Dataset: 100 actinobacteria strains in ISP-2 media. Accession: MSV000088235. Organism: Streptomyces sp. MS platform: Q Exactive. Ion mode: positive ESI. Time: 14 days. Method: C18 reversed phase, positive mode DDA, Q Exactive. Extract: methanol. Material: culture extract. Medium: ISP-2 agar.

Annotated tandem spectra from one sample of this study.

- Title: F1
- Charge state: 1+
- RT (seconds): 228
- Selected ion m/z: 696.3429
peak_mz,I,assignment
130.0862,1,C6H12NO2+
133.0860,2,
201.1236,5,
243.1342,4,
253.1548,1,
453.2695,1,
496.2346,1,
497.2598,1,
581.2759,1,
581.3158,3,
607.2931,1,
625.3054,18,
626.3079,3,
652.3143,4,C35H39FN9O3+ (loss of C2H4O)
653.3140,1,
678.3297,4,C37H41FN9O3+ (loss of H2O)
679.3311,1,
696.3418,100,C37H43FN9O4+ precursor
//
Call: Level 4: C37H42FN9O4 | [M+H]+.

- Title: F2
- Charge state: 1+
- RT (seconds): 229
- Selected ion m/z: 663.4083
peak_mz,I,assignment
161.1286,6,C7H17N2O2+
168.1021,2,
185.1286,19,C9H17N2O2+
201.1235,26,
204.1385,9,C13H18NO+
243.1341,3,
283.1291,3,
303.1706,100,C17H23N2O3+
304.1740,9,
361.2449,22,C16H33N4O5+
421.2812,2,
//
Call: Ion C33H55N6O8+, likely [M+H]+ of C33H54N6O8; structure open. Class: Benzene and substituted derivatives.
Structure candidates for C33H54N6O8 [M+H]+, most likely first: CC(=O)NCCCCCN(O)C(=O)CCC(=O)NCCCCCN(O)C(=O)CCC(=O)NCCCCCNC(=O)Cc1ccccc1 (in silico) (0.10) | other (0.90)

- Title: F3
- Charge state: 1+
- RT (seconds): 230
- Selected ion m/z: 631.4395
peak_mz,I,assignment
102.0915,3,
119.1181,3,
154.0863,4,
165.1026,5,C9H13N2O+
166.0867,3,
183.1131,7,C9H15N2O2+
201.1236,100,
202.1273,4,
283.1294,3,
313.2126,49,
314.2163,5,
319.2344,54,C14H31N4O4+
320.2379,4,
401.2401,32,C18H33N4O6+
402.2441,3,
431.3233,7,C21H43N4O5+
513.3289,9,C25H45N4O7+ (loss of C5H14N2O)
631.4399,69,C30H59N6O8+ precursor
//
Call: Ion formula probably C30H59N6O8+.
